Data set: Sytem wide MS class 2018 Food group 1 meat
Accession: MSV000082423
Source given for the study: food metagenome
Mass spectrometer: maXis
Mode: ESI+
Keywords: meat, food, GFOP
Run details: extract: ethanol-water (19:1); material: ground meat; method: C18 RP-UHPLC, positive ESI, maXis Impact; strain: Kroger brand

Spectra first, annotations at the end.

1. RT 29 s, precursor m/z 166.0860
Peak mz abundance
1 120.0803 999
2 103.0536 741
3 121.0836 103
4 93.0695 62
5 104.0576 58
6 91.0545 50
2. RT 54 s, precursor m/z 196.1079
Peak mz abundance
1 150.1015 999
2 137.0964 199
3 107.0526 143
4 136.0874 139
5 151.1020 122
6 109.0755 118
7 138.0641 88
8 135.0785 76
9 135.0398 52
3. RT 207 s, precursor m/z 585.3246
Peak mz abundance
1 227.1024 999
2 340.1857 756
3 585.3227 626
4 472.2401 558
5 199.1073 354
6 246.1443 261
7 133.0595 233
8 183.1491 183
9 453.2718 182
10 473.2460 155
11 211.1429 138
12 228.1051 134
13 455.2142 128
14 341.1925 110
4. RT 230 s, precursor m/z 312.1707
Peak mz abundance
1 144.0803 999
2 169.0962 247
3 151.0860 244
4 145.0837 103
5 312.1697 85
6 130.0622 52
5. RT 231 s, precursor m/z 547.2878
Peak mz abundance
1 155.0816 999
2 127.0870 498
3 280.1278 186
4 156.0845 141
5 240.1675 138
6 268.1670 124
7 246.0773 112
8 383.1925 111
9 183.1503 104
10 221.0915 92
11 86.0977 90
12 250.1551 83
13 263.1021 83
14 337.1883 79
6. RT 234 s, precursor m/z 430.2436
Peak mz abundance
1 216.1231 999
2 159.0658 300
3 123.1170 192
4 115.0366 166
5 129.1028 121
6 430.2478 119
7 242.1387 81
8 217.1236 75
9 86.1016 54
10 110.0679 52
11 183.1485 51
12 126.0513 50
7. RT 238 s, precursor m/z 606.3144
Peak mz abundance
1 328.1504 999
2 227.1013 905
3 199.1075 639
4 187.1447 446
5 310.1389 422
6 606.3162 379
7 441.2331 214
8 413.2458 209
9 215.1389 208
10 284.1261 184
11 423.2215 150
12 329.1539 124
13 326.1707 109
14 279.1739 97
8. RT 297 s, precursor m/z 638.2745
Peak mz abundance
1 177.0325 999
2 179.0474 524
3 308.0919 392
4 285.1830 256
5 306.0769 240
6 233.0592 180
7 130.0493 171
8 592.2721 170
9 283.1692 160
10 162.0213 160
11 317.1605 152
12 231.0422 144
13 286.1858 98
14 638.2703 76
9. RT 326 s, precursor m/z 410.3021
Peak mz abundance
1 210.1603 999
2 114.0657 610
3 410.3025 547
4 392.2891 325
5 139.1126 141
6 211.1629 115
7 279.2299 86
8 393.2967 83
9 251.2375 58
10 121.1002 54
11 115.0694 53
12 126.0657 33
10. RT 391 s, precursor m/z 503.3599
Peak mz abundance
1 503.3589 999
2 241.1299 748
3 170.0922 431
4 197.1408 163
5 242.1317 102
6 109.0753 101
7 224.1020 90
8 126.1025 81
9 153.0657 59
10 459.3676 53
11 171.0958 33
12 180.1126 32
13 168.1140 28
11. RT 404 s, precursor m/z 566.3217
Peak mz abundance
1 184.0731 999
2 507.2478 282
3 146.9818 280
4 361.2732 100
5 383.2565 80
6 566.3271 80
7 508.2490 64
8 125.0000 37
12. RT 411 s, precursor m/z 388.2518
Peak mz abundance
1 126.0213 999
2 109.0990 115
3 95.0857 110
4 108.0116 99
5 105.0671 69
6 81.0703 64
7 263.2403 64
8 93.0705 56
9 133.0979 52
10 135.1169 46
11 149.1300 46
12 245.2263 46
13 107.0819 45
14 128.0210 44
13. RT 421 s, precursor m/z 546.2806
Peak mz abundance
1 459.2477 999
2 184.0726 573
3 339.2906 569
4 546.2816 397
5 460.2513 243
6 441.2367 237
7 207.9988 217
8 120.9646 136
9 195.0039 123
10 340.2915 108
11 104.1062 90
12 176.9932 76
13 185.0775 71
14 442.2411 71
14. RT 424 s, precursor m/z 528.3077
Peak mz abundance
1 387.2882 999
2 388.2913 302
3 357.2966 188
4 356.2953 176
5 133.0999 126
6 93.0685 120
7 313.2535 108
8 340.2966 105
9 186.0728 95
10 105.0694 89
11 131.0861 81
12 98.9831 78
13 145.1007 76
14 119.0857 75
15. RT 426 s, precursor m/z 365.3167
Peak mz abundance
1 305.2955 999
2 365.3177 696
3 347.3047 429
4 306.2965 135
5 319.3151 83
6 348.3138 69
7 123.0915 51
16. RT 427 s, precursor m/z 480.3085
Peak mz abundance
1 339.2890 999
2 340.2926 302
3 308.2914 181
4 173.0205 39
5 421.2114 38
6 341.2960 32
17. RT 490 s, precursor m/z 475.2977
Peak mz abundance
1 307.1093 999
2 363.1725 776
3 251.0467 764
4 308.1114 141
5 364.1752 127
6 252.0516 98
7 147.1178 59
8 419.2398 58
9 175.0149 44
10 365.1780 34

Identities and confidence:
1 (166.0860): C9H11NO2, seen as [M+H]+. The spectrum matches Phenylalanine, NC(Cc1ccccc1)C(=O)O (MSI level 2). Compound class: Organic acids and derivatives / Carboxylic acids and derivatives.
Peak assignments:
  120.0803 C8H10N+ phenylalanine immonium
  103.0536 C8H7+ (CH5NO2 lost)
  93.0695 C7H9+ (*Cc1ccccc1)
  91.0545 C7H7+ benzyl/tropylium
2 (196.1079): Likely formula C9H13N3O2 ([M+H]+, ion C9H14N3O2+). Likely class: Carboxylic acids and derivatives.
Peak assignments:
  150.1015 C8H12N3+ (CH2O2 lost)
  136.0874 C7H10N3+ (C2H4O2 lost)
  109.0755 C6H9N2+ (C3H5NO2 lost)
3 (585.3246): Likely formula C26H44N6O9 ([M+H]+, ion C26H45N6O9+). Confidence 1.00.
Peak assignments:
  585.3227 C26H45N6O9+ (precursor)
  472.2401 C20H34N5O8+ (C6H11NO lost)
  340.1857 C16H26N3O5+
  246.1443 C10H20N3O4+
  211.1429 C11H19N2O2+
  199.1073 C9H15N2O3+
  183.1491 C10H19N2O+
Chance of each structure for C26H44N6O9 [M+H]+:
  CCC(C)C(N)C(=O)N1CCCC1C(=O)NC(CCC(=O)O)C(=O)NC(C(=O)NC(CC(N)=O)C(=O)O)C(C)CC (in silico), p=0.11
  CCC(C)C(N)C(=O)N1CCCC1C(=O)NC(CCC(=O)O)C(=O)NC(CC(C)C)C(=O)NC(CC(N)=O)C(=O)O (in silico), p=0.04
  other, p=0.85
4 (312.1707): The ion is C18H22N3O2+. Confidence 0.99.
Peak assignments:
  312.1697 C18H22N3O2+ (precursor)
  169.0962 C8H13N2O2+ (C10H9N lost)
  151.0860 C8H11N2O+ (C10H11NO lost)
  144.0803 C10H10N+ (C8H12N2O2 lost)
5 (547.2878): Likely formula C26H38N6O7 ([M+H]+, ion C26H39N6O7+). Likely class: Polypeptides. Confidence 0.91.
Peak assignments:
  383.1925 C17H27N4O6+ (C9H12N2O lost)
  280.1278 C13H18N3O4+
  263.1021 C13H15N2O4+
  250.1551 C13H20N3O2+
  246.0773 C14H8N5+
  221.0915 C11H13N2O3+
  155.0816 C7H11N2O2+
  127.0870 C6H11N2O+
Chance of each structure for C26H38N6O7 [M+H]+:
  CC(C)CC(NC(=O)C1CCCN1C(=O)CN)C(=O)NC(CC(N)=O)C(=O)NC(Cc1ccccc1)C(=O)O (in silico), p=0.15
  other, p=0.85
6 (430.2436): Unknown.
7 (606.3144): Likely formula C29H43N5O9 ([M+H]+, ion C29H44N5O9+). Likely class: Polypeptides. Confidence 0.99.
Peak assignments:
  606.3162 C29H44N5O9+ (precursor)
  441.2331 C20H33N4O7+ (C9H11NO2 lost)
  423.2215 C20H31N4O6+ (C9H13NO3 lost)
  328.1504 C14H22N3O6+
  326.1707 C15H24N3O5+
  310.1389 C14H20N3O5+
  279.1739 C20H23O+
  227.1013 C10H15N2O4+
  215.1389 C10H19N2O3+
  199.1075 C9H15N2O3+
  187.1447 C9H19N2O2+
Chance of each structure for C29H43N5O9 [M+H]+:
  CCC(C)C(NC(=O)C(NC(=O)C(CCC(=O)O)NC(=O)C1CCCN1)C(C)O)C(=O)NC(Cc1ccccc1)C(=O)O (in silico), p=0.11
  CC(C)CC(NC(=O)C(NC(=O)C(CCC(=O)O)NC(=O)C1CCCN1)C(C)O)C(=O)NC(Cc1ccccc1)C(=O)O (in silico), p=0.05
  other, p=0.84
8 (638.2745): Not annotated.
9 (410.3021): Likely formula C22H39N3O4 ([M+H]+, ion C22H40N3O4+). Confidence 0.76.
Peak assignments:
  410.3025 C22H40N3O4+ (precursor)
  392.2891 C22H38N3O3+ (H2O lost)
  251.2375 C17H31O+ (C5H9N3O3 lost)
  210.1603 C11H20N3O+
  121.1002 C9H13+
  114.0657 C4H8N3O+
10 (503.3599): Likely formula C28H46N4O4 ([M+H]+, ion C28H47N4O4+). Confidence 0.94.
Peak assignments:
  503.3589 C28H47N4O4+ (precursor)
  459.3676 C27H47N4O2+ (CO2 lost)
  241.1299 C10H17N4O3+
  224.1020 C10H14N3O3+
  180.1126 C9H14N3O+
  170.0922 C7H12N3O2+
  153.0657 C7H9N2O2+
  126.1025 C6H12N3+
  109.0753 C6H9N2+
Chance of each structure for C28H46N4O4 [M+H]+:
  CCCCCC=CCC=CCCCCCCCC(=O)NCCC(=O)NC(Cc1cncn1C)C(=O)O (in silico), p=0.22
  other, p=0.78
11 (566.3217): The ion is C28H50NNaO7P+. Likely class: Glycerophospholipids. Confidence 1.00.
Peak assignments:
  566.3271 C28H50NNaO7P+ (precursor)
  507.2478 C25H41NaO7P+ (C3H9N lost)
  361.2732 C23H37O3+
  146.9818 C2H5NaO4P+
12 (388.2518): FA 18:2 amide of taurine, C20H37NO4S, [M+H]+ (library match). Belongs to N-acyl amide.
Peak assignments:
  245.2263 C18H29+ (C2H9NO4S lost)
  135.1169 C10H15+
  126.0213 C2H8NO3S+
  108.0116 C2H6NO2S+
  95.0857 C7H11+
  93.0705 C7H9+
  81.0703 C6H9+
13 (546.2806): Lipid LPS 18:1 (C24H46NO9P, [M+Na]+); chains and positions are not fixed.
Peak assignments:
  546.2816 C24H46NNaO9P+ (precursor)
  441.2367 C21H39NaO6P+ (C3H7NO3 lost)
  207.9988 C3H8NNaO6P+
  104.1062 C5H14NO+
14 (528.3077): The ion is C27H47NO7P+. Likely class: Glycerophospholipids. Confidence 1.00.
Peak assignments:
  387.2882 C25H39O3+ (C2H8NO4P lost)
  356.2953 C24H38NO+ (C3H9O6P lost)
  313.2535 C22H33O+
  145.1007 C11H13+
  131.0861 C10H11+
  119.0857 C9H11+
  105.0694 C8H9+
  98.9831 H4O4P+
15 (365.3167): Likely formula C22H40N2O2 ([M+H]+, ion C22H41N2O2+).
Peak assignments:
  365.3177 C22H41N2O2+ (precursor)
  347.3047 C22H39N2O+ (H2O lost)
  305.2955 C20H37N2+ (C2H4O2 lost)
  123.0915 C7H11N2+
16 (480.3085): LPE 18:1, C23H46NO7P, [M+H]+; lysophosphatidylethanolamine by its class-specific fragments. Double-bond position and branching are not determined.
Peak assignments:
  339.2890 C21H39O3+ (C2H8NO4P lost)
17 (475.2977): Likely formula C28H43O4P ([M+H]+, ion C28H44O4P+). Likely class: Organic phosphoric acids and derivatives.
Peak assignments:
  363.1725 C20H28O4P+ (C8H16 lost)
  307.1093 C16H20O4P+ (C12H24 lost)
  251.0467 C12H12O4P+
  175.0149 C6H8O4P+
Chance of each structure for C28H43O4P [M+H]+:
  bis(2,4-ditert-butylphenyl) hydrogen phosphate, CC(C)(C)c1ccc(OP(=O)(O)Oc2ccc(C(C)(C)C)cc2C(C)(C)C)c(C(C)(C)C)c1, p=0.30
  bis(2,6-ditert-butylphenyl) hydrogen phosphate, CC(C)(C)c1cccc(C(C)(C)C)c1OP(=O)(O)Oc1c(C(C)(C)C)cccc1C(C)(C)C, p=0.07
  CC(C)(C)CC(C)(C)c1ccc(OP(=O)(O)Oc2ccc(C(C)(C)CC(C)(C)C)cc2)cc1, p=0.04
  bis(3,5-ditert-butylphenyl) hydrogen phosphate, CC(C)(C)c1cc(OP(=O)(O)Oc2cc(C(C)(C)C)cc(C(C)(C)C)c2)cc(C(C)(C)C)c1, p=0.03
  other, p=0.56
